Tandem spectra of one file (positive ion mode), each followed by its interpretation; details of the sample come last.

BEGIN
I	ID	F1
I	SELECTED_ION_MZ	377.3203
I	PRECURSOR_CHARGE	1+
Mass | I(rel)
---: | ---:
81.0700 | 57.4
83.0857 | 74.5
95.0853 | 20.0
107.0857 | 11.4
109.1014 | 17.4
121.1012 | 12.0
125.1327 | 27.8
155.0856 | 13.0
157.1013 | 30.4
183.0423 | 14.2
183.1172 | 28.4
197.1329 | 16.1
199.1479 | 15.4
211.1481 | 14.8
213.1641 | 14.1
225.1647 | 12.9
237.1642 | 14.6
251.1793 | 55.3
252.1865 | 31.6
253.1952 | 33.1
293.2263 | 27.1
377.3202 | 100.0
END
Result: Ion formula C28H41+; adduct and structure open. Class: Steroids and steroid derivatives. Retention time: 10.1 min.
Annotated peaks: m/z 377.3202 C28H41+ (precursor); m/z 293.2263 C22H29+ (C6H12 lost); m/z 253.1952 C19H25+; m/z 252.1865 C19H24+•; m/z 251.1793 C19H23+; m/z 237.1642 C18H21+; m/z 225.1647 C17H21+; m/z 213.1641 C16H21+; m/z 211.1481 C16H19+; m/z 199.1479 C15H19+; m/z 197.1329 C15H17+; m/z 183.1172 C14H15+; m/z 157.1013 C12H13+; m/z 155.0856 C12H11+; m/z 125.1327 C9H17+; m/z 121.1012 C9H13+; m/z 109.1014 C8H13+; m/z 107.0857 C8H11+; m/z 95.0853 C7H11+; m/z 83.0857 C6H11+; m/z 81.0700 C6H9+
Possible structures (probability): CC(C)C(C)C=CC(C)C1CCC2C3=CC=C4C=CCCC4(C)C3=CCC21C as [M+H]+, p=10%; 1alpha-hydroxyvitamin D2, C=C1C(=CC=C2CCCC3(C)C2CCC3C(C)C=CC(C)C(C)C)CC(O)CC1O as [M+H-2H2O]+, p=3%; none of these, p=87%

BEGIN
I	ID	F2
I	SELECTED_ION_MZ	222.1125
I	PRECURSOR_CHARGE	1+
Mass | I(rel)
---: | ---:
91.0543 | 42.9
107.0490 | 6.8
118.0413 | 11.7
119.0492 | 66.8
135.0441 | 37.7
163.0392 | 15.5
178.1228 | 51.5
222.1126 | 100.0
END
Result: Ion formula C12H16NO3+; adduct and structure open. Retention time: 10.0 min.
Annotated peaks: m/z 222.1126 C12H16NO3+ (precursor); m/z 178.1228 C11H16NO+ (CO2 lost); m/z 163.0392 C9H7O3+ (C3H9N lost); m/z 135.0441 C8H7O2+ (C4H9NO lost); m/z 119.0492 C8H7O+; m/z 118.0413 C8H6O+•; m/z 107.0490 C7H7O+; m/z 91.0543 C7H7+

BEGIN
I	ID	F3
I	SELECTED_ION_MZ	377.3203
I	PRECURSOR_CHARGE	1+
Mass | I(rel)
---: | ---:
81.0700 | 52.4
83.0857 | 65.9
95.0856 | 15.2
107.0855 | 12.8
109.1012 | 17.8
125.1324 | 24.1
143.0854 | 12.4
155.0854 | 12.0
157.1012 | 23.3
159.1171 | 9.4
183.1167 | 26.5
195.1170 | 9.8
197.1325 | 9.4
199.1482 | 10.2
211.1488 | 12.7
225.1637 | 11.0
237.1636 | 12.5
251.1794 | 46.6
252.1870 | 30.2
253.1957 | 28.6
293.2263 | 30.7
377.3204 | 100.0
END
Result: Ion formula C28H41+; adduct and structure open. Retention time: 10.0 min.
Annotated peaks: m/z 377.3204 C28H41+ (precursor); m/z 293.2263 C22H29+ (C6H12 lost); m/z 253.1957 C19H25+; m/z 252.1870 C19H24+•; m/z 251.1794 C19H23+; m/z 237.1636 C18H21+; m/z 225.1637 C17H21+; m/z 211.1488 C16H19+; m/z 199.1482 C15H19+; m/z 197.1325 C15H17+; m/z 195.1170 C15H15+; m/z 183.1167 C14H15+; m/z 159.1171 C12H15+; m/z 157.1012 C12H13+; m/z 155.0854 C12H11+; m/z 143.0854 C11H11+; m/z 125.1324 C9H17+; m/z 109.1012 C8H13+; m/z 107.0855 C8H11+; m/z 95.0856 C7H11+; m/z 83.0857 C6H11+; m/z 81.0700 C6H9+
Possible structures (probability): CC(C)C(C)C=CC(C)C1CCC2C3=CC=C4C=CCCC4(C)C3=CCC21C as [M+H]+, p=10%; 1alpha-hydroxyvitamin D2, C=C1C(=CC=C2CCCC3(C)C2CCC3C(C)C=CC(C)C(C)C)CC(O)CC1O as [M+H-2H2O]+, p=3%; none of these, p=87%

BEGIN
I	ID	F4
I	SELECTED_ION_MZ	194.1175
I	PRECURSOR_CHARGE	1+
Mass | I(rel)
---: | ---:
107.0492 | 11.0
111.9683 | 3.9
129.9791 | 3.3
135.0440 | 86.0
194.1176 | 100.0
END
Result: Ion formula C11H16NO2+; adduct and structure open. Retention time: 10.0 min.
Annotated peaks: m/z 194.1176 C11H16NO2+ (precursor); m/z 135.0440 C8H7O2+ (C3H9N lost); m/z 107.0492 C7H7O+ (C4H9NO lost)

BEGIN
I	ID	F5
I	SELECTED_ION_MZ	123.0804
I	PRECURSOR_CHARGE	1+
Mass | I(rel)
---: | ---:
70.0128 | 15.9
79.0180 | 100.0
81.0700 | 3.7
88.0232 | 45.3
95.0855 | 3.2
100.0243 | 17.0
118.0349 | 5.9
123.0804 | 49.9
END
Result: C8H11O+; most likely C8H10O as [M+H]+. No structure assigned. Retention time: 9.9 min.
Annotated peaks: m/z 123.0804 C8H11O+ (precursor); m/z 79.0180 C5H3O+ (C3H8 lost)

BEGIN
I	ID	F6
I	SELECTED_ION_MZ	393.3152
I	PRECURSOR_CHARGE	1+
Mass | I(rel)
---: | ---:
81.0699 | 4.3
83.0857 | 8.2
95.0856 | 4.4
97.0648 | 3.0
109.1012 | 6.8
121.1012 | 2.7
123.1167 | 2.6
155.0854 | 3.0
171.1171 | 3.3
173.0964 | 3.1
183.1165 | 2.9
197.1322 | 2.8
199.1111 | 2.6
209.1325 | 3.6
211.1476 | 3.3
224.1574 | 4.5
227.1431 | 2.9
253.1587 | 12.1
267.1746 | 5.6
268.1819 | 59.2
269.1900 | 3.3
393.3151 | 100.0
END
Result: Ion formula C28H41O+; adduct and structure open. Retention time: 9.9 min.
Annotated peaks: m/z 393.3151 C28H41O+ (precursor); m/z 269.1900 C19H25O+; m/z 268.1819 C19H24O+•; m/z 267.1746 C19H23O+; m/z 253.1587 C18H21O+; m/z 227.1431 C16H19O+; m/z 211.1476 C16H19+; m/z 209.1325 C16H17+; m/z 199.1111 C14H15O+; m/z 197.1322 C15H17+; m/z 183.1165 C14H15+; m/z 173.0964 C12H13O+; m/z 171.1171 C13H15+; m/z 155.0854 C12H11+; m/z 123.1167 C9H15+; m/z 121.1012 C9H13+; m/z 109.1012 C8H13+; m/z 97.0648 C6H9O+; m/z 95.0856 C7H11+; m/z 83.0857 C6H11+; m/z 81.0699 C6H9+

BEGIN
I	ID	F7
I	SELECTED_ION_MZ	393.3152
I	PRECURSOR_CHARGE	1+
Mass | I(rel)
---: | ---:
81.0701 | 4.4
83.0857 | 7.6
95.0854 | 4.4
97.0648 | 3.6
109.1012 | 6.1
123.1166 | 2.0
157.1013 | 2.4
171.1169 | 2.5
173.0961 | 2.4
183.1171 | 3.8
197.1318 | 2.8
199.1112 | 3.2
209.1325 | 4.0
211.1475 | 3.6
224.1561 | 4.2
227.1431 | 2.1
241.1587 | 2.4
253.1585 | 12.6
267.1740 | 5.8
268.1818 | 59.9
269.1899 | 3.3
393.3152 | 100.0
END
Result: Ion formula C28H41O+; adduct and structure open. Retention time: 10.2 min.
Annotated peaks: m/z 393.3152 C28H41O+ (precursor); m/z 269.1899 C19H25O+; m/z 268.1818 C19H24O+•; m/z 267.1740 C19H23O+; m/z 253.1585 C18H21O+; m/z 211.1475 C16H19+; m/z 209.1325 C16H17+; m/z 199.1112 C14H15O+; m/z 197.1318 C15H17+; m/z 183.1171 C14H15+; m/z 173.0961 C12H13O+; m/z 171.1169 C13H15+; m/z 157.1013 C12H13+; m/z 109.1012 C8H13+; m/z 97.0648 C6H9O+; m/z 95.0854 C7H11+; m/z 83.0857 C6H11+; m/z 81.0701 C6H9+

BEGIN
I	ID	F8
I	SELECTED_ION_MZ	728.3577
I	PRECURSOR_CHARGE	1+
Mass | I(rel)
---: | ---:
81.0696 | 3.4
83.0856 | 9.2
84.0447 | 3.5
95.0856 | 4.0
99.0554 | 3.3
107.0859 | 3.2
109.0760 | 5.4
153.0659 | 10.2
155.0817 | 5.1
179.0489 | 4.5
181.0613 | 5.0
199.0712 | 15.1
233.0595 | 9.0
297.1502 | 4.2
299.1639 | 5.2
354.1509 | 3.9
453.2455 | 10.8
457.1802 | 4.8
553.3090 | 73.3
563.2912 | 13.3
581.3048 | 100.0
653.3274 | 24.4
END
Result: Formula C39H46FN7O6 ([M+H]+), rings plus double bonds: 20. No structure assigned. Retention time: 10.2 min.
Annotated peaks: m/z 299.1639 C19H23O3+; m/z 233.0595 C16H9O2+; m/z 199.0712 C8H11N2O4+; m/z 179.0489 C13H7O+; m/z 155.0817 C7H11N2O2+; m/z 153.0659 C7H9N2O2+; m/z 109.0760 C6H9N2+; m/z 83.0856 C6H11+

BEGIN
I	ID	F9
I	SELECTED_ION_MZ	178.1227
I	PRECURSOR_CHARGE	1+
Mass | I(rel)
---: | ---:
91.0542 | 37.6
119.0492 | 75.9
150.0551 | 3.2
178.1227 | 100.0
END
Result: Ion formula C11H16NO+; adduct and structure open. Retention time: 10.0 min.
Annotated peaks: m/z 178.1227 C11H16NO+ (precursor); m/z 119.0492 C8H7O+ (C3H9N lost); m/z 91.0542 C7H7+ (C4H9NO lost)
Possible structures for C11H16NO [M]+ (probability): [(E)-2-(4-hydroxyphenyl)ethenyl]-trimethylazanium, C[N+](C)(C)C=Cc1ccc(O)cc1, p=12%; trimethyl(phenacyl)azanium, C[N+](C)(C)CC(=O)c1ccccc1, p=10%; trimethyl-(4-methylbenzoyl)azanium, Cc1ccc(C(=O)[N+](C)(C)C)cc1, p=6%; (2-formylphenyl)methyl-trimethylazanium, C[N+](C)(C)Cc1ccccc1C=O, p=5%; none of these, p=67%

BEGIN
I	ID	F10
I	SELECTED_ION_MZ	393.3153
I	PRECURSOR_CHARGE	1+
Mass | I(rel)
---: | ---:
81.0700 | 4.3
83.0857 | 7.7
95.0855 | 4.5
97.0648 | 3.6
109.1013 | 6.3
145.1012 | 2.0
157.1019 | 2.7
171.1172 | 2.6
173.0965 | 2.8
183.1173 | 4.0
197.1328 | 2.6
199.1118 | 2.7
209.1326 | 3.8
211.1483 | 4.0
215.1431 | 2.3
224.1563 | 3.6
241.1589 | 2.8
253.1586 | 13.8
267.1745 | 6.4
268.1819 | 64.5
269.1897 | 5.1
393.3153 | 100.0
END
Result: Ion formula C28H41O+; adduct and structure open. Retention time: 10.0 min.
Annotated peaks: m/z 393.3153 C28H41O+ (precursor); m/z 269.1897 C19H25O+; m/z 268.1819 C19H24O+•; m/z 267.1745 C19H23O+; m/z 253.1586 C18H21O+; m/z 241.1589 C17H21O+; m/z 211.1483 C16H19+; m/z 209.1326 C16H17+; m/z 199.1118 C14H15O+; m/z 183.1173 C14H15+; m/z 173.0965 C12H13O+; m/z 171.1172 C13H15+; m/z 157.1019 C12H13+; m/z 109.1013 C8H13+; m/z 97.0648 C6H9O+; m/z 95.0855 C7H11+; m/z 83.0857 C6H11+; m/z 81.0700 C6H9+

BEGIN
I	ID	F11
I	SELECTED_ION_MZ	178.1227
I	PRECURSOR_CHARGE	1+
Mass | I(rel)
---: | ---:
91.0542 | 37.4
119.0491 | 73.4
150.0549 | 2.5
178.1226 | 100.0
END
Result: Ion formula C11H16NO+; adduct and structure open. Retention time: 10.1 min.
Annotated peaks: m/z 178.1226 C11H16NO+ (precursor); m/z 119.0491 C8H7O+ (C3H9N lost); m/z 91.0542 C7H7+ (C4H9NO lost)
Possible structures for C11H16NO [M]+ (probability): [(E)-2-(4-hydroxyphenyl)ethenyl]-trimethylazanium, C[N+](C)(C)C=Cc1ccc(O)cc1, p=12%; trimethyl(phenacyl)azanium, C[N+](C)(C)CC(=O)c1ccccc1, p=10%; trimethyl-(4-methylbenzoyl)azanium, Cc1ccc(C(=O)[N+](C)(C)C)cc1, p=6%; (2-formylphenyl)methyl-trimethylazanium, C[N+](C)(C)Cc1ccccc1C=O, p=5%; none of these, p=67%

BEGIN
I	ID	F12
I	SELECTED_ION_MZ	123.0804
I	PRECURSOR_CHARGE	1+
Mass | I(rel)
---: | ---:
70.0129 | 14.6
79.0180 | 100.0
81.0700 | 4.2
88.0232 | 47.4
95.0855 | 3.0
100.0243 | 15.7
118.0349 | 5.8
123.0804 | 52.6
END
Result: C8H11O+; most likely C8H10O as [M+H]+. No structure assigned. Retention time: 10.1 min.
Annotated peaks: m/z 123.0804 C8H11O+ (precursor); m/z 81.0700 C6H9+ (C2H2O lost); m/z 79.0180 C5H3O+ (C3H8 lost)

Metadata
Instrument: Q Exactive
Study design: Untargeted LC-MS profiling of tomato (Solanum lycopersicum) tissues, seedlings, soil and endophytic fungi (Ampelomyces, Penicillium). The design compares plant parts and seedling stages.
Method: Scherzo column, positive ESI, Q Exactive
Run type: blank
Project: Tomato Endophyte Positive Mode
